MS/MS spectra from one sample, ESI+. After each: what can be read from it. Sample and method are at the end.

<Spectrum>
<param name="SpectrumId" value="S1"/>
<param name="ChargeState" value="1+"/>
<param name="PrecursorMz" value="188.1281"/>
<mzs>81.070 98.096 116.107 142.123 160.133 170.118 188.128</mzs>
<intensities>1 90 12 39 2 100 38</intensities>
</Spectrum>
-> The ion is C9H18NO3+. Observed at 181 s.

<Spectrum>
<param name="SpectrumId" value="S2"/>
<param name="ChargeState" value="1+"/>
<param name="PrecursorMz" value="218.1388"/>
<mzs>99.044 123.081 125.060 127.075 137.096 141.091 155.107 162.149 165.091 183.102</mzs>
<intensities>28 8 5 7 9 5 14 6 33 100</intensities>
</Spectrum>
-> The ion is C10H20NO4+. Observed at 181 s.

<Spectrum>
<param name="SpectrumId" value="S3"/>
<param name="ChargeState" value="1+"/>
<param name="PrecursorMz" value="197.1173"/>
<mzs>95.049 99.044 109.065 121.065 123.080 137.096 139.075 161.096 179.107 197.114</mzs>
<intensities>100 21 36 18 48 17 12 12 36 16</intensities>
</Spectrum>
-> Fragments: 179.107 C11H15O2+, 123.080 C8H11O+, 121.065 C8H9O+, 109.065 C7H9O+, 99.044 C5H7O2+, 95.049 C6H7O+. The ion is C11H17O3+. Observed at 181 s.

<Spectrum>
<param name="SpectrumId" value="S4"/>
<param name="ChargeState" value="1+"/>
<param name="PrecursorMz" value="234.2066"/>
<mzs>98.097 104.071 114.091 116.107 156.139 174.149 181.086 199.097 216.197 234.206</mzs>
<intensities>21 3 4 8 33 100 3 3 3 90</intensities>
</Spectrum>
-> Fragments: 174.149 C9H20NO2+, 156.139 C9H18NO+, 116.107 C6H14NO+, 114.091 C6H12NO+, 98.097 C6H12N+. The ion is C12H28NO3+. Likely class: Organooxygen compounds. Observed at 182 s.

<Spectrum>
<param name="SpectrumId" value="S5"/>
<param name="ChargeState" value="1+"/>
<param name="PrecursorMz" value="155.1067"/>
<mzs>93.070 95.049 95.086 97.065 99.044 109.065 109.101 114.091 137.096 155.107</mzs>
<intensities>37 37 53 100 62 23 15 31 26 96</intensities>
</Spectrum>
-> Peaks explained: 99.044 C5H7O2+, 97.065 C6H9O+. C9H15O2+; most likely C9H14O2 as [M+H]+. No structure assigned. Observed at 183 s.
Ranked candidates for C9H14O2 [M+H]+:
4-Oxo-2-nonenal, CCCCCC(=O)C=CC=O, p=0.09
3Z-Nonen-2,5-dione, CCCCC(=O)C=CC(C)=O, p=0.06
5-pentyl-3H-furan-2-one, CCCCCC1=CCC(=O)O1, p=0.05
(5-butylfuran-2-yl)methanol, CCCCc1ccc(CO)o1, p=0.03
not listed, p=0.77

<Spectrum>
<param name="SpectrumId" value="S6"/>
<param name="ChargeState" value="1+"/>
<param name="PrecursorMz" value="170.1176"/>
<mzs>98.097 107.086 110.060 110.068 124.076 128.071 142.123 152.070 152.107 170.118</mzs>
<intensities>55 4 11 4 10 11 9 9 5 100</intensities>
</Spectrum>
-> The ion is C9H16NO2+. Observed at 184 s.

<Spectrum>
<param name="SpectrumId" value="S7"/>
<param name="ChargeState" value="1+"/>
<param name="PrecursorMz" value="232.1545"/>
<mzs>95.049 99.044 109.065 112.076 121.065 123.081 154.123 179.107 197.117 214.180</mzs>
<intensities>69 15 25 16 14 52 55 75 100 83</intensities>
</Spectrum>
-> The ion is C11H22NO4+. Observed at 184 s.

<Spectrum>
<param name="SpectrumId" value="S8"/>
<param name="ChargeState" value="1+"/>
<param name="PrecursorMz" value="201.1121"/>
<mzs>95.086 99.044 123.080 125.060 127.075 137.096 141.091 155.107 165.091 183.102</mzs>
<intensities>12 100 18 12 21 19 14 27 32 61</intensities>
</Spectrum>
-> Main product ions: 183.102 C10H15O3+, 99.044 C5H7O2+. The ion is C10H17O4+. Observed at 188 s.

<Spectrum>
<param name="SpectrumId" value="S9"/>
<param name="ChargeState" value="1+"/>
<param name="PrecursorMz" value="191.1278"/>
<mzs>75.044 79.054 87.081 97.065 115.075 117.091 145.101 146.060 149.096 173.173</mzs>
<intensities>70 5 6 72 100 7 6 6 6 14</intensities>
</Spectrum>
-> The ion is C9H19O4+. Observed at 189 s.

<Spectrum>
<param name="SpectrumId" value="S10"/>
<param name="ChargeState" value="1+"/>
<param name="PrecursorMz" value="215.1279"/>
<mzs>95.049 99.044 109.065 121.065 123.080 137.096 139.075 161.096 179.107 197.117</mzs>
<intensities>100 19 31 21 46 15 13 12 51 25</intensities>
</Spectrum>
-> The ion is C11H19O4+. Observed at 190 s.

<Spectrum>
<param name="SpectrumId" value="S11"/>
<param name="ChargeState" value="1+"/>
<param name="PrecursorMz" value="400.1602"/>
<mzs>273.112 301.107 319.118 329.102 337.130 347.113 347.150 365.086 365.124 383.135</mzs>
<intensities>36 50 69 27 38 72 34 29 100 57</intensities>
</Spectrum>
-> C18H26NO9+; most likely C18H22O9 as [M+NH4]+. No structure assigned. Observed at 191 s.

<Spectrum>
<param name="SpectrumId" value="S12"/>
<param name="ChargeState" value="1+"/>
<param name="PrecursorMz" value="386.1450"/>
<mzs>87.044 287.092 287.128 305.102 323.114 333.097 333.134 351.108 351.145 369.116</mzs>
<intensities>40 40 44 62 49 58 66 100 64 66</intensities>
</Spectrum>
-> C17H24NO9+; most likely C17H20O9 as [M+NH4]+. No structure assigned. Observed at 195 s.

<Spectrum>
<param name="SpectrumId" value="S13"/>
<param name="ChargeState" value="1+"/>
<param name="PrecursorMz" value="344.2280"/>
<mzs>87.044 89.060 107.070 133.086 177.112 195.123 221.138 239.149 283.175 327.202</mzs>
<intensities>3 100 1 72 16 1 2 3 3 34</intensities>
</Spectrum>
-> Assigned ions: 327.202 C14H31O8+, 133.086 C6H13O3+, 89.060 C4H9O2+. Best structure, with high confidence: heptaethylene glycol, OCCOCCOCCOCCOCCOCCOCCO (C14H30O8, [M+NH4]+). Likely class: Organooxygen compounds. Observed at 198 s.
Ranked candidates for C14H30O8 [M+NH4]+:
heptaethylene glycol, OCCOCCOCCOCCOCCOCCOCCO, p=0.96
not listed, p=0.04

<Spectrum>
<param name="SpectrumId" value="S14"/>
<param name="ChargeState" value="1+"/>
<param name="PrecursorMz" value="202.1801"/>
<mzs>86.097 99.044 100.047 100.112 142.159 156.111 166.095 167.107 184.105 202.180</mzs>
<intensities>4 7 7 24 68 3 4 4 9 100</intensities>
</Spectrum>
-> Fragments: 142.159 C9H20N+, 100.112 C6H14N+, 99.044 C5H7O2+, 86.097 C5H12N+. C11H24NO2+; most likely C11H23NO2 as [M+H]+. No structure assigned. Observed at 199 s.

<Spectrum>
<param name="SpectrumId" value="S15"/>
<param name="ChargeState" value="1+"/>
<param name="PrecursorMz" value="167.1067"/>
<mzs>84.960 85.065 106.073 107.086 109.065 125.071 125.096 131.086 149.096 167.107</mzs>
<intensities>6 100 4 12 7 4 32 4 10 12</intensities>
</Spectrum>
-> The ion is C10H15O2+. Possibly formed in the source. Observed at 199 s.

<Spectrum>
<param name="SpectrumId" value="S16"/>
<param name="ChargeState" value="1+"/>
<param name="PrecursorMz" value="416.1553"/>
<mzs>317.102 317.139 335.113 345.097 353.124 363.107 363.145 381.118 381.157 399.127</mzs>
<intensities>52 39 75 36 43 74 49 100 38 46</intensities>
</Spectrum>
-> Assigned ions: 381.118 C18H21O9+, 363.107 C18H19O8+, 353.124 C17H21O8+, 345.097 C18H17O7+, 335.113 C17H19O7+, 317.102 C17H17O6+. C18H26NO10+; most likely C18H22O10 as [M+NH4]+. No structure assigned. Observed at 201 s.

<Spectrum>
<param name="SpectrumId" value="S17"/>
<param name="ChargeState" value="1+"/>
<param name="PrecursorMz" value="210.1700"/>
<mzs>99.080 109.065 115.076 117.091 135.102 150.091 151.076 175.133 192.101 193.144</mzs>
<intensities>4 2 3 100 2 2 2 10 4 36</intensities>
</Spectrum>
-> C9H24NO4+; most likely C9H20O4 as [M+NH4]+. No structure assigned. Likely class: Organooxygen compounds. Observed at 202 s.
Ranked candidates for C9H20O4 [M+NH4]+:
1-[2-(2-hydroxypropoxy)propoxy]propan-2-ol, CC(O)COCC(C)OCC(C)O, p=0.12
3-[3-(3-hydroxypropoxy)propoxy]propan-1-ol, OCCCOCCCOCCCO, p=0.08
not listed, p=0.80

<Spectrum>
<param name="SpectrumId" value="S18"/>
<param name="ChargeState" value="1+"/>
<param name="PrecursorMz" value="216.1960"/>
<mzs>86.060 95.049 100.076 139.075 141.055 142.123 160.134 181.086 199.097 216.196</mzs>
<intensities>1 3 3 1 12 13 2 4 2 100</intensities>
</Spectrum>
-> The ion is C12H26NO2+. This ion alone may not settle the call. Observed at 203 s.

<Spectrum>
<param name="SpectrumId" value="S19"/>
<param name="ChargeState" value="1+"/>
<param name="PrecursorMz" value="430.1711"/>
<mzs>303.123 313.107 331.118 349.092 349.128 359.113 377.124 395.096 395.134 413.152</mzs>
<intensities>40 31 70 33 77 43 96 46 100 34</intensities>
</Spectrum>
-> Peaks explained: 395.134 C19H23O9+, 377.124 C19H21O8+, 349.128 C18H21O7+. C19H28NO10+; most likely C19H24O10 as [M+NH4]+. No structure assigned. Observed at 205 s.

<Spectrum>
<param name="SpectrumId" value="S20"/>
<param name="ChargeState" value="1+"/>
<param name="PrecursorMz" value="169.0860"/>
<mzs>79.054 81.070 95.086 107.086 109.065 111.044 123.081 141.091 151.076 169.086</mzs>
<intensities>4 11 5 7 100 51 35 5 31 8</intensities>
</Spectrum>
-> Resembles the [M+H-H2O]+ spectrum of 3-hydroxy-4,6-nonadienoic acid (CCC=CC=CC(O)CC(=O)O, m/z 153.0910); the precursor differs by +O. That gives C9H13O3+. The formula is firmer than the structure. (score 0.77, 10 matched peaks). Observed at 207 s.

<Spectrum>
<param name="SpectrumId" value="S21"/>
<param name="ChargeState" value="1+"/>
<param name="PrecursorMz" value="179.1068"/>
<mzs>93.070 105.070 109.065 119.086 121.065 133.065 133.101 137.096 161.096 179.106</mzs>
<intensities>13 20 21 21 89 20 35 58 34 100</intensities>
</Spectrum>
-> The ion is C11H15O2+. Observed at 210 s.

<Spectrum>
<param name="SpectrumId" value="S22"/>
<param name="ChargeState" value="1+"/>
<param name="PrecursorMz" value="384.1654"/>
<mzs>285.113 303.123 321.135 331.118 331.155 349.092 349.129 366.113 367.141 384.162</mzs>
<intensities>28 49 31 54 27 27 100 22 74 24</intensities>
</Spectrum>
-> Peaks explained: 349.129 C18H21O7+, 331.118 C18H19O6+, 303.123 C17H19O5+, 285.113 C17H17O4+. C18H26NO8+; most likely C18H22O8 as [M+NH4]+. No structure assigned. Observed at 211 s.

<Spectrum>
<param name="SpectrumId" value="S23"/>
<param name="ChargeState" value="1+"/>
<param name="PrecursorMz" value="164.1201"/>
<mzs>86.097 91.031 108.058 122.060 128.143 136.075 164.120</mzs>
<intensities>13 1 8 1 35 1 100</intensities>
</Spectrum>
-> Peaks explained: 128.143 C8H18N+, 108.058 C4H11ClN+, 86.097 C5H12N+. C8H19ClN+; most likely C8H18ClN as [M+H]+. No structure assigned. Likely class: Organonitrogen compounds. Observed at 211 s.
Ranked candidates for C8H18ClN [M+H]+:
N-butyl-3-chlorobutan-1-amine, CCCCNCCC(C)Cl, p=0.14
N-butyl-2-chlorobutan-1-amine, CCCCNCC(Cl)CC, p=0.04
not listed, p=0.82

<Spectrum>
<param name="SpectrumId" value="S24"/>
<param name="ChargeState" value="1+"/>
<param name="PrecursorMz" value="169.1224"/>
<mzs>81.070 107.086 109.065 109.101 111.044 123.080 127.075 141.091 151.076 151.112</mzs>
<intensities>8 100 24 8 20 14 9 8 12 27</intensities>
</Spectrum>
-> Assigned ions: 151.112 C10H15O+, 111.044 C6H7O2+, 109.065 C7H9O+, 107.086 C8H11+. The ion is C10H17O2+. Observed at 212 s.

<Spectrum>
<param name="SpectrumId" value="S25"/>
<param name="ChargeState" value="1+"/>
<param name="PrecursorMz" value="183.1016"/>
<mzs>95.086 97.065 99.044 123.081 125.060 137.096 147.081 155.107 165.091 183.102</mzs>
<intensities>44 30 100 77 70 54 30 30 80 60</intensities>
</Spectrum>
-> Fragments: 165.091 C10H13O2+, 99.044 C5H7O2+. The ion is C10H15O3+. Observed at 213 s.

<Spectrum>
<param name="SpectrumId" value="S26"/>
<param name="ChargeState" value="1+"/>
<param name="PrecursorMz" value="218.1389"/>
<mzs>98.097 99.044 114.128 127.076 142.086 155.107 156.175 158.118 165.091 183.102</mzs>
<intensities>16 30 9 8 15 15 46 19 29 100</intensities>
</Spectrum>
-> C10H20NO4+; most likely C10H16O4 as [M+NH4]+. No structure assigned. Observed at 213 s.
Ranked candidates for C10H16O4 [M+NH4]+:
6,9-dioxo-decanoic acid, CC(=O)CCC(=O)CCCCC(=O)O, p=0.11
not listed, p=0.89

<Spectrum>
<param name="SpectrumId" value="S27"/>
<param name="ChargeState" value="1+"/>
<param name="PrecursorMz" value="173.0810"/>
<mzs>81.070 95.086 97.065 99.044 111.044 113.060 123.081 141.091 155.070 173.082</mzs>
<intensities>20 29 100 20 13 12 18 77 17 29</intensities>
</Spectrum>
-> The ion is C8H13O4+. Possibly formed in the source. Observed at 215 s.

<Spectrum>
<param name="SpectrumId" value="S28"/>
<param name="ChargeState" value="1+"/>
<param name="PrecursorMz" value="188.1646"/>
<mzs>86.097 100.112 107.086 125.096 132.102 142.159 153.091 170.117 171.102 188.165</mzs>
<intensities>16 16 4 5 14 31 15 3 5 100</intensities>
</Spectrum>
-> C10H22NO2+; most likely C10H21NO2 as [M+H]+. No structure assigned. Likely class: Carboxylic acids and derivatives. Observed at 216 s.
Ranked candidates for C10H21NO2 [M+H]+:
2-(dibutylamino)acetic acid, CCCCN(CCCC)CC(=O)O, p=0.36
not listed, p=0.64

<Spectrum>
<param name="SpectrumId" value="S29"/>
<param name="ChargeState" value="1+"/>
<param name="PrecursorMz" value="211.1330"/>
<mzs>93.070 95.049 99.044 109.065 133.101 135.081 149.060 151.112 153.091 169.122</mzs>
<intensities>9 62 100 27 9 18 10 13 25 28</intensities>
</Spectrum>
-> The ion is C12H19O3+. Observed at 220 s.

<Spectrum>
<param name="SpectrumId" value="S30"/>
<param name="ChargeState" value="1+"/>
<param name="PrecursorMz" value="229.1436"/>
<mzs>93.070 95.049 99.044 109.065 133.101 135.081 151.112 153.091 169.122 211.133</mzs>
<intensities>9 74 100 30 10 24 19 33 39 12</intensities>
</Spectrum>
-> C12H21O4+; most likely C12H20O4 as [M+H]+. No structure assigned. Observed at 221 s.

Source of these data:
Source given for the study: environmental samples
Acquired on: Q Exactive
Study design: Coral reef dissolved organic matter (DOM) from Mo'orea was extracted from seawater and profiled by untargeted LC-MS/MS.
Setting: coral reef, Mo'orea
Material: seawater DOM (PPL extract)
Method: Q Exactive LC-MS/MS, PPL extract
Title: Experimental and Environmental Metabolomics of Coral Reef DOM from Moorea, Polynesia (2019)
